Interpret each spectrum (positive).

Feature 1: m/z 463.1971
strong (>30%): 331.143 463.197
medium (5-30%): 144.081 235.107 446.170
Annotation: The ion is C25H27N4O5+. RT = 5.3 min.
Annotated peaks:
m/z 463.197 precursor
m/z 446.170 C25H24N3O5+ (NH3 lost)
m/z 331.143 C21H19N2O2+
m/z 235.107 C12H15N2O3+
m/z 144.081 C10H10N+

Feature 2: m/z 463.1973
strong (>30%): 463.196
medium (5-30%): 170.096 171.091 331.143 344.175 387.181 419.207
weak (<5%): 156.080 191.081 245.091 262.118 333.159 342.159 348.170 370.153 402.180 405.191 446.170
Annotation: Likely formula C25H26N4O5 ([M+H]+, ion C25H27N4O5+). RT = 5.1 min.
Annotated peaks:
m/z 463.196 precursor
m/z 446.170 C25H24N3O5+ (NH3 lost)
m/z 419.207 C24H27N4O3+ (CO2 lost)
m/z 405.191 C23H25N4O3+ (C2H2O2 lost)
m/z 402.180 C24H24N3O3+ (CH3NO2 lost)
m/z 387.181 C23H23N4O2+ (C2H4O3 lost)
m/z 348.170 C21H22N3O2+
m/z 344.175 C22H22N3O+
m/z 342.159 C22H20N3O+
m/z 333.159 C21H21N2O2+
m/z 331.143 C21H19N2O2+
m/z 262.118 C13H16N3O3+
m/z 245.091 C13H13N2O3+
m/z 191.081 C10H11N2O2+
m/z 171.091 C11H11N2+
m/z 170.096 C12H12N+
m/z 156.080 C11H10N+

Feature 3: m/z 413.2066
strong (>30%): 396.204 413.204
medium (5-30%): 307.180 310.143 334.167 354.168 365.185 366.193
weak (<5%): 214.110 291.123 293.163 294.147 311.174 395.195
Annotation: Likely formula C23H28N2O5 ([M+H]+, ion C23H29N2O5+). RT = 5.4 min.
Annotated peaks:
m/z 413.204 precursor
m/z 396.204 C23H28N2O4+•
m/z 366.193 C22H26N2O3+•
m/z 365.185 C22H25N2O3+ (CH4O2 lost)
m/z 334.167 C21H22N2O2+•
m/z 311.174 C19H23N2O2+
m/z 310.143 C19H20NO3+
m/z 307.180 C20H23N2O+
m/z 291.123 C16H19O5+

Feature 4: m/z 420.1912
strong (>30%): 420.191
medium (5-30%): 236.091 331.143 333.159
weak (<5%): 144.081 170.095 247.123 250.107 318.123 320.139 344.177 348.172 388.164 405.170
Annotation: Likely formula C24H25N3O4 ([M+H]+, ion C24H26N3O4+). RT = 5.4 min.
Annotated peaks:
m/z 420.191 precursor
m/z 388.164 C23H22N3O3+ (CH4O lost)
m/z 333.159 C21H21N2O2+ (C3H5NO2 lost)
m/z 331.143 C21H19N2O2+ (C3H7NO2 lost)
m/z 320.139 C19H18N3O2+
m/z 318.123 C19H16N3O2+
m/z 250.107 C13H16NO4+
m/z 247.123 C17H15N2+
m/z 236.091 C12H14NO4+
m/z 170.095 C12H12N+
m/z 144.081 C10H10N+

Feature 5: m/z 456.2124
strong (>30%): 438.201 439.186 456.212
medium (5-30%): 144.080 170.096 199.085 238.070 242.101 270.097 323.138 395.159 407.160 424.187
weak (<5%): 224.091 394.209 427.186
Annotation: Likely formula C24H29N3O6 ([M+H]+, ion C24H30N3O6+). RT = 5.2 min.
Annotated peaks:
m/z 456.212 precursor
m/z 439.186 C24H27N2O6+ (NH3 lost)
m/z 438.201 C24H28N3O5+ (H2O lost)
m/z 427.186 C23H27N2O6+ (CH3N lost)
m/z 424.187 C23H26N3O5+ (CH4O lost)
m/z 407.160 C23H23N2O5+ (CH7NO lost)
m/z 395.159 C22H23N2O5+ (C2H7NO lost)
m/z 323.138 C19H19N2O3+
m/z 270.097 C12H16NO6+
m/z 242.101 C11H16NO5+
m/z 238.070 C11H12NO5+
m/z 224.091 C11H14NO4+
m/z 170.096 C12H12N+
m/z 144.080 C10H10N+

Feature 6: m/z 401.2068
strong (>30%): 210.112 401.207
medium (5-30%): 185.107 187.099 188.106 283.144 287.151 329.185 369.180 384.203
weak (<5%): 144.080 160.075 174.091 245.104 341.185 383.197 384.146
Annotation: Likely formula C22H28N2O5 ([M+H]+, ion C22H29N2O5+). RT = 5.3 min.
Annotated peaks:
m/z 401.207 precursor
m/z 384.203 C22H28N2O4+•
m/z 369.180 C21H25N2O4+ (CH4O lost)
m/z 341.185 C20H25N2O3+ (C2H4O2 lost)
m/z 329.185 C19H25N2O3+ (C3H4O2 lost)
m/z 287.151 C17H21NO3+•
m/z 283.144 C17H19N2O2+
m/z 210.112 C11H16NO3+
m/z 188.106 C12H14NO+
m/z 187.099 C12H13NO+•
m/z 185.107 C12H13N2+
m/z 174.091 C11H12NO+
m/z 160.075 C10H10NO+
m/z 144.080 C10H10N+

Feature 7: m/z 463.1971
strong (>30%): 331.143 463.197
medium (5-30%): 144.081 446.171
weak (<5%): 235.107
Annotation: The ion is C25H27N4O5+. RT = 5.3 min.
Annotated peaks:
m/z 463.197 precursor
m/z 446.171 C25H24N3O5+ (NH3 lost)
m/z 331.143 C21H19N2O2+
m/z 235.107 C12H15N2O3+
m/z 144.081 C10H10N+

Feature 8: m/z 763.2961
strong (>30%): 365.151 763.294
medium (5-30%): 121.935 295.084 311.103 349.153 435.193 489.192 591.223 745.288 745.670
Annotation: No annotation. RT = 5.6 min

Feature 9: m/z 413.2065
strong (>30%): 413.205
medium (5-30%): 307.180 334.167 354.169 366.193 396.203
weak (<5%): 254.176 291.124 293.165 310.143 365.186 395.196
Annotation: The ion is C23H29N2O5+. RT = 5.4 min.
Annotated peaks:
m/z 413.205 precursor
m/z 396.203 C23H28N2O4+•
m/z 395.196 C23H27N2O4+ (H2O lost)
m/z 366.193 C22H26N2O3+•
m/z 365.186 C22H25N2O3+ (CH4O2 lost)
m/z 354.169 C21H24NO4+ (C2H5NO lost)
m/z 334.167 C21H22N2O2+•
m/z 310.143 C19H20NO3+
m/z 307.180 C20H23N2O+
m/z 293.165 C19H21N2O+

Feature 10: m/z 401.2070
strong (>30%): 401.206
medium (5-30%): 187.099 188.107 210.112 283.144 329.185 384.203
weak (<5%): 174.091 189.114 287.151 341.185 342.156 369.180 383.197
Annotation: Likely formula C22H28N2O5 ([M+H]+, ion C22H29N2O5+). RT = 5.2 min.
Annotated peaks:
m/z 401.206 precursor
m/z 384.203 C22H28N2O4+•
m/z 383.197 C22H27N2O4+ (H2O lost)
m/z 369.180 C21H25N2O4+ (CH4O lost)
m/z 341.185 C20H25N2O3+ (C2H4O2 lost)
m/z 329.185 C19H25N2O3+ (C3H4O2 lost)
m/z 287.151 C17H21NO3+•
m/z 283.144 C17H19N2O2+
m/z 210.112 C11H16NO3+
m/z 188.107 C12H14NO+
m/z 187.099 C12H13NO+•
m/z 174.091 C11H12NO+

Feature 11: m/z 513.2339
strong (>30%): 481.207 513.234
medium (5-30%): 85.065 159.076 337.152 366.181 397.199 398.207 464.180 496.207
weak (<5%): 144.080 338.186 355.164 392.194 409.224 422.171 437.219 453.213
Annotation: Likely formula C26H32N4O7 ([M+H]+, ion C26H33N4O7+). RT = 5.3 min.
Annotated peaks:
m/z 513.234 precursor
m/z 496.207 C26H30N3O7+ (NH3 lost)
m/z 481.207 C25H29N4O6+ (CH4O lost)
m/z 464.180 C25H26N3O6+ (CH7NO lost)
m/z 453.213 C24H29N4O5+ (C2H4O2 lost)
m/z 422.171 C23H24N3O5+ (C3H9NO2 lost)
m/z 398.207 C22H28N3O4+
m/z 397.199 C22H27N3O4+•
m/z 366.181 C21H24N3O3+
m/z 355.164 C20H23N2O4+
m/z 338.186 C20H24N3O2+
m/z 337.152 C17H23NO6+•
m/z 159.076 C6H11N2O3+
m/z 144.080 C10H10N+
m/z 85.065 C5H9O+

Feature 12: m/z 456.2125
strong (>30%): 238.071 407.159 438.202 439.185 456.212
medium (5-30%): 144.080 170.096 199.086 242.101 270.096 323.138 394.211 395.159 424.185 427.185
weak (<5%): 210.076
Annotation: Likely formula C24H29N3O6 ([M+H]+, ion C24H30N3O6+). RT = 5.1 min.
Annotated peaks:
m/z 456.212 precursor
m/z 439.185 C24H27N2O6+ (NH3 lost)
m/z 438.202 C24H28N3O5+ (H2O lost)
m/z 427.185 C23H27N2O6+ (CH3N lost)
m/z 424.185 C23H26N3O5+ (CH4O lost)
m/z 407.159 C23H23N2O5+ (CH7NO lost)
m/z 395.159 C22H23N2O5+ (C2H7NO lost)
m/z 394.211 C23H28N3O3+ (CH2O3 lost)
m/z 323.138 C19H19N2O3+
m/z 270.096 C12H16NO6+
m/z 242.101 C11H16NO5+
m/z 238.071 C11H12NO5+
m/z 210.076 C10H12NO4+
m/z 199.086 C12H11N2O+
m/z 170.096 C12H12N+
m/z 144.080 C10H10N+

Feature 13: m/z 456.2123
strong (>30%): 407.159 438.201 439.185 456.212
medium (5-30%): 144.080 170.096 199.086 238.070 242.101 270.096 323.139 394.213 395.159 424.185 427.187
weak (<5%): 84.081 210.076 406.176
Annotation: Likely formula C24H29N3O6 ([M+H]+, ion C24H30N3O6+). RT = 5.1 min.
Annotated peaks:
m/z 456.212 precursor
m/z 439.185 C24H27N2O6+ (NH3 lost)
m/z 438.201 C24H28N3O5+ (H2O lost)
m/z 427.187 C23H27N2O6+ (CH3N lost)
m/z 424.185 C23H26N3O5+ (CH4O lost)
m/z 407.159 C23H23N2O5+ (CH7NO lost)
m/z 406.176 C23H24N3O4+ (CH6O2 lost)
m/z 395.159 C22H23N2O5+ (C2H7NO lost)
m/z 323.139 C19H19N2O3+
m/z 270.096 C12H16NO6+
m/z 242.101 C11H16NO5+
m/z 238.070 C11H12NO5+
m/z 210.076 C10H12NO4+
m/z 199.086 C12H11N2O+
m/z 170.096 C12H12N+
m/z 144.080 C10H10N+
m/z 84.081 C5H10N+

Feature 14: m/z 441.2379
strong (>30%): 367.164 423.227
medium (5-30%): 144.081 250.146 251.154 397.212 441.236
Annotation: Likely formula C25H32N2O5 ([M+H]+, ion C25H33N2O5+). RT = 5.7 min.
Annotated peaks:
m/z 441.236 precursor
m/z 423.227 C25H31N2O4+ (H2O lost)
m/z 397.212 C23H29N2O4+ (C2H4O lost)
m/z 367.164 C21H23N2O4+ (C4H10O lost)
m/z 251.154 C17H19N2+
m/z 250.146 C17H18N2+•
m/z 144.081 C10H10N+

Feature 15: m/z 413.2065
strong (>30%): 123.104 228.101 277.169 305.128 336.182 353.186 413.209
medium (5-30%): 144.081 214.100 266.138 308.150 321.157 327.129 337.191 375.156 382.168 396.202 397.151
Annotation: Likely formula C23H28N2O5 ([M+H]+, ion C23H29N2O5+). RT = 5.1 min.
Annotated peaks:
m/z 413.209 precursor
m/z 353.186 C21H25N2O3+ (C2H4O2 lost)
m/z 337.191 C21H25N2O2+ (C2H4O3 lost)
m/z 336.182 C21H24N2O2+•
m/z 321.157 C17H23NO5+•
m/z 277.169 C19H21N2+
m/z 266.138 C14H20NO4+
m/z 228.101 C14H14NO2+
m/z 144.081 C10H10N+
Possible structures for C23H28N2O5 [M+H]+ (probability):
0.12 CC=C1C[N+]2([O-])CCc3c([nH]c4ccccc34)C(COC(C)=O)(C(=O)OC)C1CC2 (in silico)
0.88 other

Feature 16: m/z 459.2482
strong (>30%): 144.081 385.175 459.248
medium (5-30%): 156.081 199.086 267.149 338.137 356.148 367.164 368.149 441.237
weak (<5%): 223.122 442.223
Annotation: Likely formula C25H34N2O6 ([M+H]+, ion C25H35N2O6+). RT = 5.4 min.
Annotated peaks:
m/z 459.248 precursor
m/z 442.223 C25H32NO6+ (NH3 lost)
m/z 441.237 C25H33N2O5+ (H2O lost)
m/z 385.175 C21H25N2O5+ (C4H10O lost)
m/z 356.148 C20H22NO5+
m/z 267.149 C17H19N2O+
m/z 223.122 C15H15N2+
m/z 199.086 C12H11N2O+
m/z 156.081 C11H10N+
m/z 144.081 C10H10N+

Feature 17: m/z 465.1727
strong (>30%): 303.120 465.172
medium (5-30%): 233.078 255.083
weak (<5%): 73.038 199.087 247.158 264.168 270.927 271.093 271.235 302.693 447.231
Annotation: Likely formula C21H30O10 ([M+Na]+, ion C21H30NaO10+). RT = 5.5 min.
Annotated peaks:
m/z 465.172 precursor
m/z 303.120 C15H20NaO5+
m/z 271.093 C14H16NaO4+
m/z 255.083 C10H16NaO6+
m/z 233.078 C11H14NaO4+

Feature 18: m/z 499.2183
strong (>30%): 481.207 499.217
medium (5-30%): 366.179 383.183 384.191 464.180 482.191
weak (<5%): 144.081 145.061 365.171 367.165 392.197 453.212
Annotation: Likely formula C25H30N4O7 ([M+H]+, ion C25H31N4O7+). RT = 5.1 min.
Annotated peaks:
m/z 499.217 precursor
m/z 482.191 C25H28N3O7+ (NH3 lost)
m/z 481.207 C25H29N4O6+ (H2O lost)
m/z 464.180 C25H26N3O6+ (H2O + NH3 lost)
m/z 453.212 C24H29N4O5+ (CH2O2 lost)
m/z 392.197 C23H26N3O3+
m/z 384.191 C21H26N3O4+
m/z 383.183 C21H25N3O4+•
m/z 367.165 C21H23N2O4+
m/z 365.171 C18H25N2O6+
m/z 145.061 C5H9N2O3+
m/z 144.081 C10H10N+

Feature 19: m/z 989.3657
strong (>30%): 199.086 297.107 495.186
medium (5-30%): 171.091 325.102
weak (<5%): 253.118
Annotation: No confident match or formula. RT = 5.2 min

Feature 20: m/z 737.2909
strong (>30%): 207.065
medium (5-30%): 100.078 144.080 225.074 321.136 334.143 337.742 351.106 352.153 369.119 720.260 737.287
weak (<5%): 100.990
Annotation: Unknown. RT = 5.3 min

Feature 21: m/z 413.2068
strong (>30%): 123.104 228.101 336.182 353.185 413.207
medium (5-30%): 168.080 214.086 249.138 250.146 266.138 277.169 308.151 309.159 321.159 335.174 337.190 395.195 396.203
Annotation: The ion is C23H29N2O5+. RT = 5.1 min.
Annotated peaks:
m/z 413.207 precursor
m/z 396.203 C23H28N2O4+•
m/z 395.195 C23H27N2O4+ (H2O lost)
m/z 353.185 C21H25N2O3+ (C2H4O2 lost)
m/z 337.190 C21H25N2O2+ (C2H4O3 lost)
m/z 336.182 C21H24N2O2+•
m/z 335.174 C21H23N2O2+ (C2H6O3 lost)
m/z 321.159 C20H21N2O2+ (C3H8O3 lost)
m/z 309.159 C19H21N2O2+
m/z 308.151 C19H20N2O2+•
m/z 277.169 C19H21N2+
m/z 266.138 C14H20NO4+
m/z 249.138 C17H17N2+
m/z 228.101 C14H14NO2+
m/z 214.086 C13H12NO2+
m/z 168.080 C12H10N+

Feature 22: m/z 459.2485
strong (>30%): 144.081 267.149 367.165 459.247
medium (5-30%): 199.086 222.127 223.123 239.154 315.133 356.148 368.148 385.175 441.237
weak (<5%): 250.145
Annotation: Likely formula C25H34N2O6 ([M+H]+, ion C25H35N2O6+). RT = 5.7 min.
Annotated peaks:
m/z 459.247 precursor
m/z 441.237 C25H33N2O5+ (H2O lost)
m/z 385.175 C21H25N2O5+ (C4H10O lost)
m/z 356.148 C20H22NO5+
m/z 315.133 C17H19N2O4+
m/z 267.149 C17H19N2O+
m/z 239.154 C16H19N2+
m/z 223.123 C15H15N2+
m/z 222.127 C16H16N+
m/z 199.086 C12H11N2O+
m/z 144.081 C10H10N+

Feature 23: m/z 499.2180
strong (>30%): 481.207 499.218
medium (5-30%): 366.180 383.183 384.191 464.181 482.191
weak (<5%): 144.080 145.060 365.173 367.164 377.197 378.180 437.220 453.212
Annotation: Likely formula C25H30N4O7 ([M+H]+, ion C25H31N4O7+). RT = 5.1 min.
Annotated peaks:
m/z 499.218 precursor
m/z 482.191 C25H28N3O7+ (NH3 lost)
m/z 481.207 C25H29N4O6+ (H2O lost)
m/z 464.181 C25H26N3O6+ (H2O + NH3 lost)
m/z 453.212 C24H29N4O5+ (CH2O2 lost)
m/z 384.191 C21H26N3O4+
m/z 383.183 C21H25N3O4+•
m/z 378.180 C22H24N3O3+
m/z 377.197 C22H25N4O2+
m/z 367.164 C21H23N2O4+
m/z 366.180 C21H24N3O3+
m/z 145.060 C5H9N2O3+
m/z 144.080 C10H10N+

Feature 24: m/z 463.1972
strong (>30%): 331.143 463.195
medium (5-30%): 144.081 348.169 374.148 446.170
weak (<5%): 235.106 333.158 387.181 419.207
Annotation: The ion is C25H27N4O5+. RT = 5.3 min.
Annotated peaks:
m/z 463.195 precursor
m/z 446.170 C25H24N3O5+ (NH3 lost)
m/z 419.207 C24H27N4O3+ (CO2 lost)
m/z 387.181 C23H23N4O2+ (C2H4O3 lost)
m/z 348.169 C21H22N3O2+
m/z 331.143 C21H19N2O2+
m/z 235.106 C12H15N2O3+
m/z 144.081 C10H10N+

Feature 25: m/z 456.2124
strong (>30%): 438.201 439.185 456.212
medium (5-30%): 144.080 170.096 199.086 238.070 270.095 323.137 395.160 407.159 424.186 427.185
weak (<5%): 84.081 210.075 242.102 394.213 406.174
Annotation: Likely formula C24H29N3O6 ([M+H]+, ion C24H30N3O6+). RT = 5.2 min.
Annotated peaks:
m/z 456.212 precursor
m/z 439.185 C24H27N2O6+ (NH3 lost)
m/z 438.201 C24H28N3O5+ (H2O lost)
m/z 427.185 C23H27N2O6+ (CH3N lost)
m/z 424.186 C23H26N3O5+ (CH4O lost)
m/z 407.159 C23H23N2O5+ (CH7NO lost)
m/z 395.160 C22H23N2O5+ (C2H7NO lost)
m/z 394.213 C23H28N3O3+ (CH2O3 lost)
m/z 323.137 C16H21NO6+•
m/z 242.102 C11H16NO5+
m/z 238.070 C11H12NO5+
m/z 210.075 C10H12NO4+
m/z 199.086 C12H11N2O+
m/z 170.096 C12H12N+
m/z 144.080 C10H10N+
m/z 84.081 C5H10N+

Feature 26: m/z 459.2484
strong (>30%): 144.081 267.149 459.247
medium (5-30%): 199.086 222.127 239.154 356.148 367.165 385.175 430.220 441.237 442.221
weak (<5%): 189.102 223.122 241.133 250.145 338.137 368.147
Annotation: Likely formula C25H34N2O6 ([M+H]+, ion C25H35N2O6+). RT = 5.5 min.
Annotated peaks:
m/z 459.247 precursor
m/z 442.221 C25H32NO6+ (NH3 lost)
m/z 441.237 C25H33N2O5+ (H2O lost)
m/z 385.175 C21H25N2O5+ (C4H10O lost)
m/z 356.148 C20H22NO5+
m/z 267.149 C17H19N2O+
m/z 241.133 C15H17N2O+
m/z 239.154 C16H19N2+
m/z 223.122 C15H15N2+
m/z 222.127 C16H16N+
m/z 199.086 C12H11N2O+
m/z 189.102 C11H13N2O+
m/z 144.081 C10H10N+

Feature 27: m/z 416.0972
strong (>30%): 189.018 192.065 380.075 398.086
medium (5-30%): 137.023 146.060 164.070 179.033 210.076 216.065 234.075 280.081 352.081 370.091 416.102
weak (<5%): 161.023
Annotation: The ion is C20H18NO9+. RT = 5.6 min.
Annotated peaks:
m/z 398.086 C20H16NO8+ (H2O lost)
m/z 380.075 C20H14NO7+ (2 H2O lost)
m/z 370.091 C19H16NO7+ (CH2O2 lost)
m/z 352.081 C19H14NO6+ (CH2O2 + H2O lost)
m/z 280.081 C13H14NO6+
m/z 234.075 C12H12NO4+
m/z 216.065 C12H10NO3+
m/z 210.076 C10H12NO4+
m/z 192.065 C10H10NO3+
m/z 179.033 C9H7O4+
m/z 164.070 C9H10NO2+
m/z 161.023 C9H5O3+
m/z 146.060 C9H8NO+
m/z 137.023 C7H5O3+

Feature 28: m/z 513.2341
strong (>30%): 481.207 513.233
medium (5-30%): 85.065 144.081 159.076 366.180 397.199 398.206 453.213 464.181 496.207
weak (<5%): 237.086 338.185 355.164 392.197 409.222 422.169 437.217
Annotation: Likely formula C26H32N4O7 ([M+H]+, ion C26H33N4O7+). RT = 5.3 min.
Annotated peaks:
m/z 513.233 precursor
m/z 496.207 C26H30N3O7+ (NH3 lost)
m/z 481.207 C25H29N4O6+ (CH4O lost)
m/z 464.181 C25H26N3O6+ (CH7NO lost)
m/z 453.213 C24H29N4O5+ (C2H4O2 lost)
m/z 437.217 C24H29N4O4+ (C2H4O3 lost)
m/z 398.206 C22H28N3O4+
m/z 397.199 C22H27N3O4+•
m/z 392.197 C23H26N3O3+
m/z 366.180 C21H24N3O3+
m/z 355.164 C20H23N2O4+
m/z 338.185 C20H24N3O2+
m/z 237.086 C11H13N2O4+
m/z 159.076 C6H11N2O3+
m/z 144.081 C10H10N+
m/z 85.065 C5H9O+

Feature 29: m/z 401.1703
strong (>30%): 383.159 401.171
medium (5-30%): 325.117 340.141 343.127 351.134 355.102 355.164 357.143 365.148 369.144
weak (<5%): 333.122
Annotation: Likely formula C21H24N2O6 ([M+H]+, ion C21H25N2O6+). RT = 5.5 min.
Annotated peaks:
m/z 401.171 precursor
m/z 383.159 C21H23N2O5+ (H2O lost)
m/z 369.144 C20H21N2O5+ (CH4O lost)
m/z 365.148 C21H21N2O4+ (2 H2O lost)
m/z 357.143 C19H21N2O5+ (C2H4O lost)
m/z 355.164 C20H23N2O4+ (CH2O2 lost)
m/z 351.134 C20H19N2O4+ (CH6O2 lost)
m/z 333.122 C20H17N2O3+ (CH8O3 lost)
m/z 325.117 C18H17N2O4+ (C3H8O2 lost)

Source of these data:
Organism or sample type: Phyla scaberrima
MS platform: Orbitrap Fusion
Study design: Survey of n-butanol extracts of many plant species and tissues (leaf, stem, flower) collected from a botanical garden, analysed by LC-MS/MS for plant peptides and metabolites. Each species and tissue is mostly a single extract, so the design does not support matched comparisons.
Setting: botanical garden, adult live plants
Material: stem
Study: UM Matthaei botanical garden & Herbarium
Tags: Plant peptides
